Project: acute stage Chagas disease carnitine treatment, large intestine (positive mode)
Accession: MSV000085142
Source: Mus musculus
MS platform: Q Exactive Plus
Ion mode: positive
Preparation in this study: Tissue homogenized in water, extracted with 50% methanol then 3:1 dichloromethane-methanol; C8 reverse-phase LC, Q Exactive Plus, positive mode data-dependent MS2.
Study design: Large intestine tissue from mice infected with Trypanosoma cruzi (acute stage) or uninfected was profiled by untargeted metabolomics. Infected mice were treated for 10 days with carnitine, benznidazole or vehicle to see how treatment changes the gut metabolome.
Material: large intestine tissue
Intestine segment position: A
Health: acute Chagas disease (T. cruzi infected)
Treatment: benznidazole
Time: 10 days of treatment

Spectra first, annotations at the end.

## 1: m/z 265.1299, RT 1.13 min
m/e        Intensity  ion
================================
55.055     352        C4H7+
57.071     268        C4H9+
67.055     524        C5H7+ loss of C7H10N4O3
69.070     394        C5H9+ loss of C7H8N4O3
70.066     652        C4H8N+ loss of C8H9N3O3
72.081     416        C4H10N+ loss of C8H7N3O3
81.070     673        C6H9+ loss of C6H8N4O3
83.086     254        C6H11+ loss of C6H6N4O3
84.081     396        C5H10N+ loss of C7H7N3O3
91.055     999        C7H7+ loss of C5H10N4O3
93.070     272        C7H9+ loss of C5H8N4O3
95.086     608        C7H11+ loss of C5H6N4O3
100.051    267        C3H6N3O+ loss of C9H11NO2
109.101    309        C8H13+ loss of C4H4N4O3
121.101    233        C9H13+ loss of C3H4N4O3
140.045    935        C5H6N3O2+ loss of C7H11NO
247.119    500        C12H15N4O2+ loss of H2O
263.237    368
## 2: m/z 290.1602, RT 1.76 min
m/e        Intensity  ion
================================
60.045     196        C2H6NO+
67.055     190        C5H7+
70.066     999        C4H8N+
72.081     596        C4H10N+
74.061     212        C3H8NO+
81.070     179        C6H9+
84.045     369        C4H6NO+
84.081     715        C5H10N+
85.029     929        C4H5O2+
86.097     559        C5H12N+
95.086     198        C7H11+ loss of C6H13NO6
101.024    300        C4H5O3+ loss of C9H19NO3
110.072    242
120.081    217        C8H10N+ loss of C5H14O6
129.054    259        C6H9O3+ loss of C7H15NO3
129.102    244
146.060    429        C9H8NO+ loss of C4H16O5
290.159    542        C13H24NO6+ (precursor)
## 3: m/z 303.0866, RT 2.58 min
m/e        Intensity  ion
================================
81.070     144        C6H9+
85.029     408        C4H5O2+
91.055     179        C7H7+
105.070    151        C8H9+ loss of C8H6O6
113.060    161        C6H9O2+ loss of C10H6O4
123.044    394        C7H7O2+ loss of C9H8O4
125.060    151        C7H9O2+ loss of C9H6O4
137.060    413        C8H9O2+ loss of C8H6O4
151.039    490        C8H7O3+ loss of C8H8O3
153.018    233        C7H5O4+ loss of C9H10O2
153.054    199        C8H9O3+ loss of C8H6O3
179.034    476        C9H7O4+ loss of C7H8O2
253.049    159        C15H9O4+ loss of CH6O2
285.075    127
286.047    132
301.070    257
301.216    257
303.086    999        C16H15O6+ (precursor)
## 4: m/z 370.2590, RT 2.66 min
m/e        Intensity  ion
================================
55.055     385        C4H7+
67.055     586        C5H7+
69.070     427        C5H9+
79.055     388        C6H7+
81.070     999        C6H9+
91.055     510        C7H7+
93.070     605        C7H9+
95.086     832        C7H11+
105.070    609        C8H9+
107.086    552        C8H11+
109.101    624        C8H13+
119.086    467        C9H11+
131.085    363        C10H11+
133.101    411        C10H13+
135.117    437        C10H15+
147.117    712        C11H15+
161.132    547        C12H17+
353.247    475
## 5: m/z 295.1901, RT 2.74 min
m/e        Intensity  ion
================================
55.055     290        C4H7+
57.071     372        C4H9+
67.055     610        C5H7+
69.070     369        C5H9+
71.086     284        C5H11+
79.055     317        C6H7+
81.070     879        C6H9+
83.086     268        C6H11+
93.070     390        C7H9+
95.086     583        C7H11+
105.070    194        C8H9+ loss of C9H18O4
107.086    225        C8H11+ loss of C9H16O4
109.101    277        C8H13+ loss of C9H14O4
121.101    197        C9H13+ loss of C8H14O4
123.044    377        C7H7O2+ loss of C10H20O2
137.060    999        C8H9O2+ loss of C9H18O2
277.179    820        C17H25O3+ loss of H2O
277.215    219
## 6: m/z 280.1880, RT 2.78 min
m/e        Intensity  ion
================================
55.055     933        C4H7+
56.050     755        C3H6N+
57.071     181        C4H9+
67.055     999        C5H7+
69.070     625        C5H9+
79.055     426        C6H7+
81.070     992        C6H9+ loss of C8H18NNaO3
82.066     391        C5H8N+ loss of C9H19NaO3
83.086     328        C6H11+ loss of C8H16NNaO3
91.055     237        C7H7+ loss of C7H20NNaO3
93.070     414        C7H9+ loss of C7H18NNaO3
95.086     842        C7H11+ loss of C7H16NNaO3
107.086    200        C8H11+ loss of C6H16NNaO3
109.101    332        C8H13+ loss of C6H14NNaO3
121.101    181        C9H13+ loss of C5H14NNaO3
250.252    283
262.252    284
280.188    787        C14H27NNaO3+ (precursor)
## 7: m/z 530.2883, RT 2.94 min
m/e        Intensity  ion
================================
55.055     156        C4H7+
57.034     523        C3H5O+
67.055     531        C5H7+
69.070     188        C5H9+
79.055     423        C6H7+
81.070     376        C6H9+
86.097     204        C5H12N+
91.055     609        C7H7+
93.070     389        C7H9+
95.086     327        C7H11+
103.039    999        C4H7O3+
104.107    257        C5H14NO+
105.070    340        C8H9+
119.086    275        C9H11+
157.049    161        C7H9O4+
387.288    265        C25H39O3+ loss of CH6NO5P
389.267    645        C24H37O4+ loss of C2H8NO4P
390.268    167
## 8: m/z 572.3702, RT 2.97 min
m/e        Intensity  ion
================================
60.081     112        C3H10N+
71.073     44
86.097     418        C5H12N+
87.100     22
98.984     37
104.107    459        C5H14NO+
105.110    24
125.000    257        C2H6O4P+
184.073    999        C5H15NO4P+
185.077    53
554.360    21
572.370    87         C30H55NO7P+ (precursor)
## 9: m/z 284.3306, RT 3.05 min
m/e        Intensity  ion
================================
55.055     8
57.071     69         C4H9+
58.066     25         C3H8N+
60.081     217        C3H10N+
61.085     7
67.055     8
69.070     9
81.070     11
85.102     15         C6H13+ loss of C13H29N
95.086     11
109.101    7
129.070    5
284.330    999        C19H42N+ (precursor)
## 10: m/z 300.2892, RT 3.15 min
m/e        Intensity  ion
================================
55.055     45         C4H7+
57.071     171        C4H9+
62.061     999        C2H8NO+
63.064     21
67.055     55         C5H7+
69.070     51         C5H9+
71.086     97         C5H11+
81.070     79         C6H9+
83.086     53         C6H11+
85.102     51         C6H13+
95.086     91         C7H11+
97.102     27         C7H13+
109.101    39         C8H13+ loss of C10H25NO2
116.053    22
282.278    105        C18H36NO+ loss of H2O
283.261    87
284.266    23
300.289    296        C18H38NO2+ (precursor)
## 11: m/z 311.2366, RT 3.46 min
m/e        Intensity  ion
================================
55.055     160        C4H7+
57.071     375        C4H9+
67.055     181        C5H7+
69.070     213        C5H9+
71.086     239        C5H11+
81.070     233        C6H9+
83.086     162        C6H11+
85.102     134        C6H13+
91.055     126        C7H7+
93.070     100        C7H9+
95.086     258        C7H11+
97.102     108        C7H13+
109.101    125        C8H13+
129.070    98         C10H9+ loss of C12H22O
131.086    126        C10H11+ loss of C12H20O
159.080    135        C11H11O+ loss of C11H20
293.226    304        C22H29+ loss of H2O
311.236    999        C22H31O+ (precursor)
## 12: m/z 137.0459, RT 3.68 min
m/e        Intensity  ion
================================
56.050     11
68.050     9
91.055     18
94.040     40         C4H4N3+ loss of HNCO
95.061     18
96.045     9
96.056     7
96.069     10
97.076     8
108.081    7
109.076    15
110.035    58         C4H4N3O+ loss of HCN
110.060    8
110.071    7
119.035    63         C5H3N4+ loss of H2O
121.040    8
135.067    8
137.046    999        C5H5N4O+ (precursor)

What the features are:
1 (265.1299): Formula C12H16N4O3 ([M+H]+), rings plus double bonds: 7. No structure assigned.
2 (290.1602): Lipid: CAR 6:1;O2 (C13H23NO6, [M+H]+).
3 (303.0866): C16H15O6+; most likely C16H14O6 as [M+H]+. No structure assigned. Confidence 0.93.
4 (370.2590): Composition C20H36NO5+; not identified further. Confidence 1.00.
5 (295.1901): Composition C17H27O4+; not identified further.
6 (280.1880): Composition C14H27NNaO3+; not identified further. Another ion of the same compound would help confirm this.
7 (530.2883): Ion formula probably C26H45NO8P+.
8 (572.3702): Lipid: LPC 22:4 (C30H54NO7P, [M+H]+).
9 (284.3306): C19H42N+; most likely C19H42N as [M]+. No structure assigned. Class: Organonitrogen compounds. Confidence 0.97.
10 (300.2892): Neutral formula C18H37NO2 ([M+H]+); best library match Palmitoylethanolamide, SMILES C(CCCCCCC)CCCCCCCC(=O)NCCO. In shorthand, NAE 16:0. The spectrum does not place double bonds or branches. Class: Organic acids and derivatives / Carboximidic acids and derivatives.
11 (311.2366): Composition C22H31O+; not identified further. Confidence 0.96.
12 (137.0459): C5H5N4O+; most likely C5H4N4O as [M+H]+. No structure assigned. Confidence 0.94.
Possible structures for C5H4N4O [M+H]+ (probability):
  Hypoxanthine, Oc1ncnc2nc[nH]c12 (0.28)
  Allopurinol, Oc1ncnc2n[nH]cc12 (0.08)
  9-hydroxypurine, On1cnc2cncnc21 (0.03)
  not listed (0.61)
